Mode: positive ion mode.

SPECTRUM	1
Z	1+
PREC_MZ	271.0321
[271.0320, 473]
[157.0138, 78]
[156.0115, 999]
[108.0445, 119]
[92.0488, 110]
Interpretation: Main product ions: 156.0115 C6H6NO2S+, 108.0445 C6H6NO+, 92.0488 C6H6N+. [M+H]+ of sulfamethizole (C9H10N4O2S2); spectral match. Cc1nnc(NS(=O)(=O)c2ccc(N)cc2)s1. tR 132 s.

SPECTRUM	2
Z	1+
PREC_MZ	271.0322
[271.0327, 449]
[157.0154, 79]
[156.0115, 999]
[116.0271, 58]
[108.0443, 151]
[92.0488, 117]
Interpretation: Assigned ions: 156.0115 C6H6NO2S+, 116.0271 C3H6N3S+, 108.0443 C6H6NO+, 92.0488 C6H6N+. [M+H]+ of sulfamethizole (C9H10N4O2S2); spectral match. Cc1nnc(NS(=O)(=O)c2ccc(N)cc2)s1. tR 134 s.

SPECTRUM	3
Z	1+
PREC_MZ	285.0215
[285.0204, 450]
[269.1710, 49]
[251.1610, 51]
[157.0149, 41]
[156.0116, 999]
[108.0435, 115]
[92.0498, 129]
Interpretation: Formula C10H9ClN4O2S, ion [M+H]+. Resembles Sulfachloropyridazine (c1cc(S(=O)(=O)Nc2ccc(Cl)nn2)ccc1N) but not peak for peak; possibly an isomer. Could also be Sulfaclozine (Nc1ccc(S(=O)(=O)Nc2cncc(Cl)n2)cc1). tR 151 s.

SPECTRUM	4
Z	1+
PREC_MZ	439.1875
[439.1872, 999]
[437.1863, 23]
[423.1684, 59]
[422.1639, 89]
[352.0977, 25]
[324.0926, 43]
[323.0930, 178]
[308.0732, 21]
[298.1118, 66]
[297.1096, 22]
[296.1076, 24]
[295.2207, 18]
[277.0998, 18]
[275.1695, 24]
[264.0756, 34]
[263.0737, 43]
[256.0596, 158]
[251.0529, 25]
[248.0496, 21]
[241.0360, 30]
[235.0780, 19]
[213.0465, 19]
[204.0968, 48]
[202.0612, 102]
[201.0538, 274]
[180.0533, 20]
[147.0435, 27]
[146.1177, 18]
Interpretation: Peaks explained: 296.1076 C21H14NO+, 256.0596 C14H10NO4+, 201.0538 C12H9O3+, 147.0435 C9H7O2+. The ion is C24H27N2O6+. tR 163 s.

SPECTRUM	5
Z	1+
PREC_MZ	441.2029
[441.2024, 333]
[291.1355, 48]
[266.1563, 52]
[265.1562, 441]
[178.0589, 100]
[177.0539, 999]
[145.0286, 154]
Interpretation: Diagnostic: 177.0539 feruloyl acylium. Diferuloyl putrescine, C24H28N2O6, [M+H]+, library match (level 2). SMILES Oc1ccc(C=CC(=O)NCCCCNC(=O)C=Cc2ccc(O)c(OC)c2)cc1OC. tR 208 s.

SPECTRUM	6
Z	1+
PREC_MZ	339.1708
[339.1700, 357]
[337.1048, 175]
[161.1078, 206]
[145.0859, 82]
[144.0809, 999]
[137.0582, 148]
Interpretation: Assigned ions: 161.1078 C10H13N2+, 144.0809 C10H10N+. C20H23N2O3+; most likely C20H22N2O3 as [M+H]+. No structure assigned. tR 231 s.
Ranked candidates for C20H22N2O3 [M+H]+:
- COc1cc(CCC(=O)NCCc2c[nH]c3ccccc23)ccc1O (in silico): 0.22
- none of these: 0.78

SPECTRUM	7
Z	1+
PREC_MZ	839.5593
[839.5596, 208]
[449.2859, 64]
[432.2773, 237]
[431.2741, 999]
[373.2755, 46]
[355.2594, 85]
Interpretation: Fragment formulas: 449.2859 C24H42NaO6+, 355.2594 C22H36NaO2+. The ion is C48H80NaO10+. Likely class: Steroids and steroid derivatives. tR 273 s.

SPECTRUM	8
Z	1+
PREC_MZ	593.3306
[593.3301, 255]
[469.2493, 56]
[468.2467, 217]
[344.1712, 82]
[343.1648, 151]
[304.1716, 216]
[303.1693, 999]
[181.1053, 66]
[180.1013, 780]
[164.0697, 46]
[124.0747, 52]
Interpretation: Assigned ions: 468.2467 C26H34N3O5+, 343.1648 C19H23N2O4+, 303.1693 C17H23N2O3+, 180.1013 C10H14NO2+, 164.0697 C9H10NO2+, 124.0747 C7H10NO+. C33H45N4O6+; most likely C33H44N4O6 as [M+H]+. No structure assigned. Likely class: Tetrapyrroles and derivatives. tR 275 s.
Ranked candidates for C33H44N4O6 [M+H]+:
- Urobilinogen, CCC1=C(C)C(Cc2[nH]c(Cc3[nH]c(CC4NC(=O)C(C)=C4CC)c(C)c3CCC(=O)O)c(CCC(=O)O)c2C)NC1=O: 0.47
- CCC1=C(C)C(Cc2[nH]c(Cc3[nH]c(CC4NC(=O)C(CC)=C4C)c(C)c3CCC(=O)O)c(CCC(=O)O)c2C)NC1=O: 0.14
- none of these: 0.39

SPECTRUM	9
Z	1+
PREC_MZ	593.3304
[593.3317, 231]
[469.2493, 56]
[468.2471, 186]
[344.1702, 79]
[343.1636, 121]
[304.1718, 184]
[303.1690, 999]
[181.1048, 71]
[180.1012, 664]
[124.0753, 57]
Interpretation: Fragments: 468.2471 C26H34N3O5+, 343.1636 C19H23N2O4+, 303.1690 C17H23N2O3+, 180.1012 C10H14NO2+, 124.0753 C7H10NO+. C33H45N4O6+; most likely C33H44N4O6 as [M+H]+. No structure assigned. Likely class: Tetrapyrroles and derivatives. tR 276 s.
Ranked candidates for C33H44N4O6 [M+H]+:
- Urobilinogen, CCC1=C(C)C(Cc2[nH]c(Cc3[nH]c(CC4NC(=O)C(C)=C4CC)c(C)c3CCC(=O)O)c(CCC(=O)O)c2C)NC1=O: 0.47
- CCC1=C(C)C(Cc2[nH]c(Cc3[nH]c(CC4NC(=O)C(CC)=C4C)c(C)c3CCC(=O)O)c(CCC(=O)O)c2C)NC1=O: 0.14
- none of these: 0.39

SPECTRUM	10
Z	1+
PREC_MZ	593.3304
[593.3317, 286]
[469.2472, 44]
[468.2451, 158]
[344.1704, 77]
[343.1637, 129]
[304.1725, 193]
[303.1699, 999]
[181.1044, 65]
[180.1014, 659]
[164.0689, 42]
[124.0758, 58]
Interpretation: Main product ions: 343.1637 C19H23N2O4+, 303.1699 C17H23N2O3+, 180.1014 C10H14NO2+, 124.0758 C7H10NO+. C33H45N4O6+; most likely C33H44N4O6 as [M+H]+. No structure assigned. Likely class: Tetrapyrroles and derivatives. tR 277 s.
Ranked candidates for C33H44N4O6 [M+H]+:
- Urobilinogen, CCC1=C(C)C(Cc2[nH]c(Cc3[nH]c(CC4NC(=O)C(C)=C4CC)c(C)c3CCC(=O)O)c(CCC(=O)O)c2C)NC1=O: 0.47
- CCC1=C(C)C(Cc2[nH]c(Cc3[nH]c(CC4NC(=O)C(CC)=C4C)c(C)c3CCC(=O)O)c(CCC(=O)O)c2C)NC1=O: 0.14
- none of these: 0.39

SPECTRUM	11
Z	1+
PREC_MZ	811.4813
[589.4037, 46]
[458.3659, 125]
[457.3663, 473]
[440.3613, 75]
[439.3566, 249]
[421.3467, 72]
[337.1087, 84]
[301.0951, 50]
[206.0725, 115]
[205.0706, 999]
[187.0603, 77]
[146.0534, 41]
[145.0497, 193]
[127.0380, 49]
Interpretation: Peaks explained: 457.3663 C30H49O3+, 439.3566 C30H47O2+, 421.3467 C30H45O+, 205.0706 C8H13O6+, 187.0603 C8H11O5+, 145.0497 C6H9O4+. C43H71O14+; most likely C43H70O14 as [M+H]+. No structure assigned. tR 282 s.

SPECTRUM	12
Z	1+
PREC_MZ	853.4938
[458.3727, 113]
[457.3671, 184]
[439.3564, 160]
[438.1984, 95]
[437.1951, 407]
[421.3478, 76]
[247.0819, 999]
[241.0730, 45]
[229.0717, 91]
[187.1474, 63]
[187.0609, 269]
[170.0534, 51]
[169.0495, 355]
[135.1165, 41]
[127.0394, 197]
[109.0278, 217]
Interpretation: Main product ions: 437.1951 C26H29O6+, 247.0819 C10H15O7+, 169.0495 C8H9O4+. C45H73O15+; most likely C45H72O15 as [M+H]+. No structure assigned. tR 303 s.

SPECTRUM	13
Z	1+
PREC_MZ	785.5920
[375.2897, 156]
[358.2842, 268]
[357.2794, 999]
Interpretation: Main product ions: 375.2897 C24H39O3+, 357.2794 C24H37O2+. The ion is C48H81O8+. Likely class: Steroids and steroid derivatives. tR 311 s.

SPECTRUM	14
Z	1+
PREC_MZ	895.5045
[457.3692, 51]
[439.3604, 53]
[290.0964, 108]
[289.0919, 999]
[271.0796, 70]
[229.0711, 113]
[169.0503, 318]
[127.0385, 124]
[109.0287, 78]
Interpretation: Fragments: 457.3692 C30H49O3+, 289.0919 C12H17O8+, 271.0796 C12H15O7+, 229.0711 C10H13O6+, 127.0385 C6H7O3+, 109.0287 C6H5O2+. The ion is C47H75O16+. tR 323 s.

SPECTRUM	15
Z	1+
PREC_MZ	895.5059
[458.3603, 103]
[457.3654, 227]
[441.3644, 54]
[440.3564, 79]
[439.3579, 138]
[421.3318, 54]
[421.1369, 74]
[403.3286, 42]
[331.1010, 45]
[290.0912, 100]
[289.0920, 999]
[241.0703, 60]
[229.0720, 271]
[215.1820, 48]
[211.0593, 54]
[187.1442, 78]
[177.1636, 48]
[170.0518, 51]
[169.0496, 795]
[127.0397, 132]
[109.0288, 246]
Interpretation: Assigned ions: 457.3654 C30H49O3+, 289.0920 C12H17O8+, 169.0496 C8H9O4+, 109.0288 C6H5O2+. The ion is C47H75O16+. tR 327 s.

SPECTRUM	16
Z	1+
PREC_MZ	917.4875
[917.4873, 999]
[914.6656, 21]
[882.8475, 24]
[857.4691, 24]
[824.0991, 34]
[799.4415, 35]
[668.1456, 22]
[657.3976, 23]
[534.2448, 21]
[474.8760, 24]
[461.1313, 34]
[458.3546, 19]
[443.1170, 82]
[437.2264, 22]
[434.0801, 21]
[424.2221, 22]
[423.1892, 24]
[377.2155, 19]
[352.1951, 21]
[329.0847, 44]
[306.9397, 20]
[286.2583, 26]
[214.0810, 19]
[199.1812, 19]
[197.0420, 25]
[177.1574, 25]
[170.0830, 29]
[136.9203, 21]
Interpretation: Peaks explained: 857.4691 C47H69O14+, 437.2264 C34H29+, 197.0420 C7H10NaO5+. The ion is C47H74NaO16+. tR 327 s.

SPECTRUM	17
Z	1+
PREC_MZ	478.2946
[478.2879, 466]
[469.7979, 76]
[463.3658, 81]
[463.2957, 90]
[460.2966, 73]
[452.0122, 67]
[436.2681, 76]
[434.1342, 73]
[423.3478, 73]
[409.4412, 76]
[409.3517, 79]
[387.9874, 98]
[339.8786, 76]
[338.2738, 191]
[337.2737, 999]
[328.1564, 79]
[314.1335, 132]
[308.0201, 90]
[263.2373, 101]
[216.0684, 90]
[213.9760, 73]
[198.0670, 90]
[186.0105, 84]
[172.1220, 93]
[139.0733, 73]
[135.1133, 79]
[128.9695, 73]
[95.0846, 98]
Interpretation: Fragment formulas: 337.2737 C21H37O3+, 263.2373 C18H31O+, 95.0846 C7H11+. lysophosphatidylethanolamine; LPE 18:2; C23H44NO7P; [M+H]+. tR 337 s.

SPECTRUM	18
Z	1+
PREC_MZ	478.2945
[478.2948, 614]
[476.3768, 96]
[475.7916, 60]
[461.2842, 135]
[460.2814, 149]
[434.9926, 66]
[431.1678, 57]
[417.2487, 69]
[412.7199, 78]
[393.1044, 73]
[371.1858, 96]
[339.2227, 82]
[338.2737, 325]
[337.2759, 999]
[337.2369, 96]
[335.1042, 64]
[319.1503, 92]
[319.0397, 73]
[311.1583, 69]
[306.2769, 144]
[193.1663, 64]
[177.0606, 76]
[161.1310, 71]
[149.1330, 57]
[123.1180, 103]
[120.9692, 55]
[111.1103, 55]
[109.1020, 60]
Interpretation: lysophosphatidylethanolamine; LPE 18:2; C23H44NO7P; [M+H]+. tR 339 s.

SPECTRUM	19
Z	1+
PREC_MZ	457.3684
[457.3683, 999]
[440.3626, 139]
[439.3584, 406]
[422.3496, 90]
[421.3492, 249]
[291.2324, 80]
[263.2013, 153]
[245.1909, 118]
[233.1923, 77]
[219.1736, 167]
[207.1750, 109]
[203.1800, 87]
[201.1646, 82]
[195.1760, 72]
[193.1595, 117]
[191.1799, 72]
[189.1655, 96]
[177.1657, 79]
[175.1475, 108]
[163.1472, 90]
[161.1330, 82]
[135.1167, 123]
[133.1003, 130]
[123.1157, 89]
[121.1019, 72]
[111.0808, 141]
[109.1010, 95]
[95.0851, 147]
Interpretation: C30H49O3+; most likely C30H48O3 as [M+H]+. No structure assigned. tR 340 s.

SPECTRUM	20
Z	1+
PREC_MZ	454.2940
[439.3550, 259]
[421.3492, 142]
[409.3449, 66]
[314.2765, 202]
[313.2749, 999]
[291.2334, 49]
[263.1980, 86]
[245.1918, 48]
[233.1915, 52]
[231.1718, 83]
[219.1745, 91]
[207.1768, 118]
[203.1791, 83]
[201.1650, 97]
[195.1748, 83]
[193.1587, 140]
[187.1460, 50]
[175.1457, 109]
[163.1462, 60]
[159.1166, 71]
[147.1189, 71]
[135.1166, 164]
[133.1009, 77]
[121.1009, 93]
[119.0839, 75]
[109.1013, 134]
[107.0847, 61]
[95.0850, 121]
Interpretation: Fragments: 219.1745 C15H23O+, 193.1587 C13H21O+, 135.1166 C10H15+, 121.1009 C9H13+, 109.1013 C8H13+, 95.0850 C7H11+. Lipid: LPE 16:0 (C21H44NO7P, [M+H]+). tR 341 s.

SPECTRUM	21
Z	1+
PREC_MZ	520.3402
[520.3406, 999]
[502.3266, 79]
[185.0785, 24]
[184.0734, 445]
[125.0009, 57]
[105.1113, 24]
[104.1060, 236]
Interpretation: Fragment formulas: 502.3266 C26H49NO6P+, 184.0734 C5H15NO4P+, 104.1060 C5H14NO+. Fragments are those of a lysophosphatidylcholine. Mass fits LPC 18:2, C26H50NO7P, as [M+H]+. tR 348 s.

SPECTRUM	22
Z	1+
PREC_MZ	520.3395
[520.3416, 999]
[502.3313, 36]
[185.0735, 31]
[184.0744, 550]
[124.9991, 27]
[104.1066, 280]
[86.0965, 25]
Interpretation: Fragment formulas: 124.9991 C2H6O4P+, 104.1066 C5H14NO+, 86.0965 C5H12N+. Lipid: LPC 18:2 (C26H50NO7P, [M+H]+). tR 349 s.

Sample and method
Organism or sample type: Homo sapiens
Instrument: impact
Material: feces
Method: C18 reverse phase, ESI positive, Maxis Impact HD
Extract: ethanol-water (9:1)
Clinical group: healthy
Time: day 0
Data set: Malawi Legume Study
Repository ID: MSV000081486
